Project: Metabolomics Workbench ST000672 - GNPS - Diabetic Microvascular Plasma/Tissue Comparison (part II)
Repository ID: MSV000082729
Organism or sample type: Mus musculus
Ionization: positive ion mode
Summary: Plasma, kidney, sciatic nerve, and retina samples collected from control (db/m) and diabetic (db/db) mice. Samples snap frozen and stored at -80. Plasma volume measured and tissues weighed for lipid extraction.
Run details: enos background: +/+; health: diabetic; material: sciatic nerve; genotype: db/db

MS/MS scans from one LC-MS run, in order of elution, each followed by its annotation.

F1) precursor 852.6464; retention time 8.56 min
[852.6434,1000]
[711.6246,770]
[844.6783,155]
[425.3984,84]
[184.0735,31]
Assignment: phosphatidylethanolamine; PE 44:4; C49H90NO8P; [M+H]+.

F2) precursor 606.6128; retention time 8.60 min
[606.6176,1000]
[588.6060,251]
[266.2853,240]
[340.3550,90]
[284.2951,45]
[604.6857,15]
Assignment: Assigned ions: 588.6060 C40H78NO+, 284.2951 C18H38NO+, 266.2853 C18H36N+. The ion is C40H80NO2+. Likely class: Sphingolipids.
Structure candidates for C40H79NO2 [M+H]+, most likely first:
N-[(E,2S,3R)-3-hydroxyoctadec-4-en-2-yl]docosanamide, CCCCCCCCCCCCCC=CC(O)C(C)NC(=O)CCCCCCCCCCCCCCCCCCCCC 43%
CCCCCCCCCCCCCC=CC(O)CCNC(=O)CCCCCCCCCCCCCCCCCCCCC (in silico) 3%
CCCCCCCCCCCCCC=CCC(CO)NC(=O)CCCCCCCCCCCCCCCCCCCCC (in silico) 3%
not listed 51%

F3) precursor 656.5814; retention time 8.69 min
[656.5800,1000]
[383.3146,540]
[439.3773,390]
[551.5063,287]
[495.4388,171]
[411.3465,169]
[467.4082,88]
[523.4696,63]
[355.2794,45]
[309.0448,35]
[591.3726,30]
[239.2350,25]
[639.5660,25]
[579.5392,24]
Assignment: Fragments: 523.4696 C33H63O4+, 495.4388 C31H59O4+, 467.4082 C29H55O4+, 439.3773 C27H51O4+, 411.3465 C25H47O4+, 383.3146 C23H43O4+. The ion is C39H78NO6+. Likely class: Glycerolipids.

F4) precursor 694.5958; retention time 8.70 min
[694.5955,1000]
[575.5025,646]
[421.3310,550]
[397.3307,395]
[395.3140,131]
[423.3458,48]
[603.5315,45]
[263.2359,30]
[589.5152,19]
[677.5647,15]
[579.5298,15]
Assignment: Fragments: 575.5025 C37H67O4+, 421.3310 C26H45O4+, 397.3307 C24H45O4+, 395.3140 C24H43O4+. Ion C42H80NO6+, likely [M+NH4]+ of C42H76O6; structure open. Likely class: Glycerolipids.

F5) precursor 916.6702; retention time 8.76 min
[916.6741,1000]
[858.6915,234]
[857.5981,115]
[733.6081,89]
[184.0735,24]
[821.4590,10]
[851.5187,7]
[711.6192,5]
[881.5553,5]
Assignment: No annotation.

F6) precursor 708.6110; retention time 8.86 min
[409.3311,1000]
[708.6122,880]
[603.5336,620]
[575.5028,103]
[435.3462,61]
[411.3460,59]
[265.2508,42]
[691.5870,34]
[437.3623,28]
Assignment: Peaks explained: 603.5336 C39H71O4+, 575.5028 C37H67O4+, 435.3462 C27H47O4+, 411.3460 C25H47O4+, 409.3311 C25H45O4+. Ion C43H82NO6+, likely [M+NH4]+ of C43H78O6; structure open. Likely class: Glycerolipids.

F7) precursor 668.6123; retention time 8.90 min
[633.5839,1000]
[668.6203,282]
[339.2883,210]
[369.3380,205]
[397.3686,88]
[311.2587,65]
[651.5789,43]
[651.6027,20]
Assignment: Peaks explained: 633.5839 C41H77O4+, 339.2883 C21H39O3+. Ion C41H82NO5+, likely [M+NH4]+ of C41H78O5; structure open. Likely class: Glycerolipids.

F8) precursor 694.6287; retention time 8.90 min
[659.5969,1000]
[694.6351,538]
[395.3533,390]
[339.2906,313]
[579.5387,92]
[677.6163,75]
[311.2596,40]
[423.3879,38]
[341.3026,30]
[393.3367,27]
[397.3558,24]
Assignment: Assigned ions: 659.5969 C43H79O4+, 395.3533 C25H47O3+, 339.2906 C21H39O3+. Ion C43H84NO5+, likely [M+NH4]+ of C43H80O5; structure open. Likely class: Glycerolipids.

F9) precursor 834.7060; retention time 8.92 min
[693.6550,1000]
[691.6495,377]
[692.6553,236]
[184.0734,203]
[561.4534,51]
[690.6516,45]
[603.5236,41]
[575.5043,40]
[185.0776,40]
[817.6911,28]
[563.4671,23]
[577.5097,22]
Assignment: Unknown.

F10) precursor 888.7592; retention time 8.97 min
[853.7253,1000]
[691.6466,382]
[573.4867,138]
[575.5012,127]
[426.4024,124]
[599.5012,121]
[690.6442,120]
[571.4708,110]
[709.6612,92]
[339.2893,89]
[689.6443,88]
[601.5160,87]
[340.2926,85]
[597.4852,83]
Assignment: Main product ions: 853.7253 C55H97O6+, 575.5012 C37H67O4+, 573.4867 C37H65O4+. The ion is C55H102NO7+. Likely class: Glycerolipids.

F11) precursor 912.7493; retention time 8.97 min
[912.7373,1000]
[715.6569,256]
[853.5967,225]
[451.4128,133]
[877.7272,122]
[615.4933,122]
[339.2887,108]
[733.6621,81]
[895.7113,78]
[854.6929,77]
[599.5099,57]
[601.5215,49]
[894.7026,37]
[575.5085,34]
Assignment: Precursor ion composition C53H102NO10+; no structure assigned.

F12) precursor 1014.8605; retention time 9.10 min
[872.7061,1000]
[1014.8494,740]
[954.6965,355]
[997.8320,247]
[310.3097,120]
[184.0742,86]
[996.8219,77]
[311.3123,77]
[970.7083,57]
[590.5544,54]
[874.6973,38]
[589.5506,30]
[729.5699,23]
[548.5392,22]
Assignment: Unknown.

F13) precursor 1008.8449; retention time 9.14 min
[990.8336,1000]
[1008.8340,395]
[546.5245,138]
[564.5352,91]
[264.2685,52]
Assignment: Ion C60H114NO10+, likely [M+H]+ of C60H113NO10; structure open. Likely class: Sphingolipids.
Structure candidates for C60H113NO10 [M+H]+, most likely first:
CCCCCCC=CCCCCCCCCCC(=O)OC1C(OCC(NC(=O)C(O)CCCCCCCCCCCCCCCC)C(O)C=CCCCCCCCCCCCCC)OC(CO)C(O)C1O 50%
not listed 50%

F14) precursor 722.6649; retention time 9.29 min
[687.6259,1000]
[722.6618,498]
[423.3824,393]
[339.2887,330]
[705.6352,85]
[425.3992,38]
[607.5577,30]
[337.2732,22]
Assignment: Assigned ions: 687.6259 C45H83O4+, 423.3824 C27H51O3+, 339.2887 C21H39O3+. Head-group and chain ions give diacylglycerol: DG 18:1_24:1, C45H84O5, [M+NH4]+.

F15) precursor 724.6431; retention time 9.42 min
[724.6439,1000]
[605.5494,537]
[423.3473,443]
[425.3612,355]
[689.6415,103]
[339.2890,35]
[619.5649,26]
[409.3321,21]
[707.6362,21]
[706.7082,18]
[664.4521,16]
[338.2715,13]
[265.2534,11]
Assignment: Assigned ions: 619.5649 C40H75O4+, 605.5494 C39H73O4+, 425.3612 C26H49O4+, 423.3473 C26H47O4+, 339.2890 C21H39O3+. Ion C44H86NO6+, likely [M+NH4]+ of C44H82O6; structure open. Likely class: Glycerolipids.

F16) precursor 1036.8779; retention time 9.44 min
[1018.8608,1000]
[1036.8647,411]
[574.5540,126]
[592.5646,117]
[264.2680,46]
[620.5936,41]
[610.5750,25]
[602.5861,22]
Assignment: Ion C62H118NO10+, likely [M+H]+ of C62H117NO10; structure open. Likely class: Sphingolipids.
Structure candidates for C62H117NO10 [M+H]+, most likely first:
CCCCCCC=CCCCCCCCCCC(=O)OC1C(OCC(NC(=O)C(O)CCCCCCCCCCCCCCCCCC)C(O)C=CCCCCCCCCCCCCC)OC(CO)C(O)C1O 30%
CCCCCCC=CCCCCCCCCCC(=O)OC1C(OCC(NC(=O)C(O)CCCCCCCCCCCCCCCCCCCC)C(O)C=CCCCCCCCCCCC)OC(CO)C(O)C1O 5%
not listed 65%

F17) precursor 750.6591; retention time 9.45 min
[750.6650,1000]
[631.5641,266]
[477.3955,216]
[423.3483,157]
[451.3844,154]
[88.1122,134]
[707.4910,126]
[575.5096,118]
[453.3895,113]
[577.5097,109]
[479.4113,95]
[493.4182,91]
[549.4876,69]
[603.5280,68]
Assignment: Main product ions: 631.5641 C41H75O4+, 477.3955 C30H53O4+. The ion is C46H88NO6+. Likely class: Glycerolipids.

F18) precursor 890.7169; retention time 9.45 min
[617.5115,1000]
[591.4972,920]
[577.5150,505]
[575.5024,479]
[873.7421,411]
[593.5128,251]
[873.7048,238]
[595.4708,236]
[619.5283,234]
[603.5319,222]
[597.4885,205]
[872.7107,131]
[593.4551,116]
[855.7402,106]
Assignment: Main product ions: 619.5283 C39H71O5+, 617.5115 C39H69O5+, 595.4708 C39H63O4+, 593.5128 C37H69O5+, 591.4972 C37H67O5+, 575.5024 C37H67O4+. Lipid: TG 54:9 (C57H92O6, [M+NH4]+). Only the total of carbons and double bonds is known.

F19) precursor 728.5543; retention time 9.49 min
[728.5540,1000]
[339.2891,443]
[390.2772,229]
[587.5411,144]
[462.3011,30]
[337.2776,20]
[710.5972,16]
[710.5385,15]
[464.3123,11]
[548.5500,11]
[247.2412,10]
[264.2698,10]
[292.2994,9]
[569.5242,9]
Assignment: Losses: C2H8NO4P (phosphoethanolamine) to 587.5411. [M+H]+ of C41H78NO7P. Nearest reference: PE O-36:3; the fit is partial. Belongs to ether phosphatidylethanolamine.

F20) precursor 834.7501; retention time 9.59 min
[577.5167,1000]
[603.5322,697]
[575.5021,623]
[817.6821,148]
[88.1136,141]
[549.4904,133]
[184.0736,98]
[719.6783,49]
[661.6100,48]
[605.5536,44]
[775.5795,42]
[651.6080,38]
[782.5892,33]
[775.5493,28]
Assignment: The ion is C52H100NO6+. Likely class: Glycerolipids.

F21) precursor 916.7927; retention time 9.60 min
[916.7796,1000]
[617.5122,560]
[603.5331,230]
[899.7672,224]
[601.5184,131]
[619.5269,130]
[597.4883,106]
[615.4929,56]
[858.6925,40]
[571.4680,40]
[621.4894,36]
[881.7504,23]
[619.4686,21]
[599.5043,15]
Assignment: Fragments: 899.7672 C57H103O7+, 617.5122 C39H69O5+, 603.5331 C39H71O4+. Ion C57H106NO7+, likely [M+NH4]+ of C57H102O7; structure open. Likely class: Glycerolipids.

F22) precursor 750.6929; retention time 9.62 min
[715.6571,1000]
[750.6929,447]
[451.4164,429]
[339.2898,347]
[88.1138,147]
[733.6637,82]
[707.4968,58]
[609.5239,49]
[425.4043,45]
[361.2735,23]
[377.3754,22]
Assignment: The ion is C47H92NO5+. Likely class: Glycerolipids.

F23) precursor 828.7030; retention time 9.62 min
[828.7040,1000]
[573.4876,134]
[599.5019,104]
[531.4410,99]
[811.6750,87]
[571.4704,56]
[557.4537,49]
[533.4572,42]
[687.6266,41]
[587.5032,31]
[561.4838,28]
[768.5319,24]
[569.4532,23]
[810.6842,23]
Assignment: Fragment formulas: 599.5019 C39H67O4+, 573.4876 C37H65O4+, 571.4704 C37H63O4+, 557.4537 C36H61O4+, 533.4572 C34H61O4+, 531.4410 C34H59O4+. triacylglycerol; TG 49:5; C52H90O6; [M+NH4]+.

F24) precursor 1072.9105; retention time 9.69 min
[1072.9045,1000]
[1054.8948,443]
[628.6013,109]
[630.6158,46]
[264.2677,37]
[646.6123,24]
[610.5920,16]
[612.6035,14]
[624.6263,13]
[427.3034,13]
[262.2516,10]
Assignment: No annotation.

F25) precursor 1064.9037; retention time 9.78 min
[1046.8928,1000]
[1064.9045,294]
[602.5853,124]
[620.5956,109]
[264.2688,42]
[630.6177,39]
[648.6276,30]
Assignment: Peaks explained: 1046.8928 C64H120NO9+, 620.5956 C40H78NO3+, 602.5853 C40H76NO2+. Ion C64H122NO10+, likely [M+H]+ of C64H121NO10; structure open. Likely class: Sphingolipids.
Structure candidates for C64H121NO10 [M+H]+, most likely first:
CCCCCCC=CCCCCCCCCCC(=O)OC1C(OCC(NC(=O)C(O)CCCCCCCCCCCCCCCCCCCC)C(O)C=CCCCCCCCCCCCCC)OC(CO)C(O)C1O 29%
not listed 71%

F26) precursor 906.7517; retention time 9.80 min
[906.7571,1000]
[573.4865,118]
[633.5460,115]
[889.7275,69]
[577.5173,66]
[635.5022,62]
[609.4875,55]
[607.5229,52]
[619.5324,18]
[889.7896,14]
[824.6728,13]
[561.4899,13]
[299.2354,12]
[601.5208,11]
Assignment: Assigned ions: 633.5460 C40H73O5+, 573.4865 C37H65O4+. [M+NH4]+ of TG 55:8, C58H96O6 (rule-based lipid annotation).

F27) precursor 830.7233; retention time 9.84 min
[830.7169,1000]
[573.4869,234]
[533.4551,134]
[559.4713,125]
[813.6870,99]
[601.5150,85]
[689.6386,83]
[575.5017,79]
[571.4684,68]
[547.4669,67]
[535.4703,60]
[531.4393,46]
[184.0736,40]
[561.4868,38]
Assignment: Fragments: 573.4869 C37H65O4+, 559.4713 C36H63O4+, 533.4551 C34H61O4+. The ion is best explained as C52H96NO6+.

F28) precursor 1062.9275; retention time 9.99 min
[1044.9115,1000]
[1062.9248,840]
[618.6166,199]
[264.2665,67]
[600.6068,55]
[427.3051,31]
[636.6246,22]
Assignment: Peaks explained: 1044.9115 C65H122NO8+, 618.6166 C41H80NO2+. Ion C65H124NO9+, likely [M+H]+ of C65H123NO9; structure open. Likely class: Sphingolipids.
Structure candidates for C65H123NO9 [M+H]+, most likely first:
CCCCCCC=CCCCCCCCCCC(=O)OC1C(OCC(NC(=O)CCCCCCCCCCCCCCCCCCCCCC)C(O)C=CCCCCCCCCCCCCC)OC(CO)C(O)C1O (in silico) 9%
CCCCCCCCC=CCCCCCCCC(=O)OCC1OC(OCC(NC(=O)CCCCCCCCCCCCCCCCCCCCCC)C(O)C=CCCCCCCCCCCCCC)C(O)C(O)C1O (in silico) 4%
not listed 87%

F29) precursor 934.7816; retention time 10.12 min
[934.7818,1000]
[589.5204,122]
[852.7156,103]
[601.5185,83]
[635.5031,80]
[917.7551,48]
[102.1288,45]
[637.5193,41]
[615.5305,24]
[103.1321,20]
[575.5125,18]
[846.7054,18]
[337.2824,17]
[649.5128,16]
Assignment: Fragment formulas: 601.5185 C39H69O4+, 589.5204 C38H69O4+. The ion is C60H104NO6+. Likely class: Glycerolipids.

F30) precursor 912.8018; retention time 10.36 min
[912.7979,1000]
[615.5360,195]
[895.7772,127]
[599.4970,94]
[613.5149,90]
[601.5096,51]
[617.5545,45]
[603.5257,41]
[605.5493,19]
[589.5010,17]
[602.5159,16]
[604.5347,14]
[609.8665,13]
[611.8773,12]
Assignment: Fragment formulas: 895.7772 C58H103O6+, 617.5545 C40H73O4+, 615.5360 C40H71O4+, 605.5493 C39H73O4+. The ion is C58H106NO6+. Likely class: Glycerolipids.

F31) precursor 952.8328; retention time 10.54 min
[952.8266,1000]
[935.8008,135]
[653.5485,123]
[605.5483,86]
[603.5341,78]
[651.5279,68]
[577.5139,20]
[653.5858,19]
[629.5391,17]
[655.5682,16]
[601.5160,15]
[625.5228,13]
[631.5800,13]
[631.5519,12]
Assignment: Assigned ions: 655.5682 C43H75O4+, 653.5858 C44H77O3+, 653.5485 C43H73O4+, 605.5483 C39H73O4+, 603.5341 C39H71O4+, 601.5160 C39H69O4+. triacylglycerol; TG 58:6; C61H106O6; [M+NH4]+.

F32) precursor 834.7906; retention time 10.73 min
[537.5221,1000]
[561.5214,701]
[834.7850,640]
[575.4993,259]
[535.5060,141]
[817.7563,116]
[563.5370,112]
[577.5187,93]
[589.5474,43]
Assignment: Assigned ions: 561.5214 C37H69O3+, 537.5221 C35H69O3+, 535.5060 C35H67O3+. [M+NH4]+ of TG O-50:2, C53H100O5; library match, given at the level the spectrum supports. Only the total of carbons and double bonds is known. Class: ether triacylglycerol.

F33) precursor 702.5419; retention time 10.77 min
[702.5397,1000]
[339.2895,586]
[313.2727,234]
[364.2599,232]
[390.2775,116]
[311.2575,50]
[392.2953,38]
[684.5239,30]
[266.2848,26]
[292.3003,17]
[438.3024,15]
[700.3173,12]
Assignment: Peaks explained: 390.2775 C20H41NO4P+, 364.2599 C18H39NO4P+, 339.2895 C21H39O3+, 313.2727 C19H37O3+. The ion is C39H77NO7P+. Likely class: Glycerophospholipids.
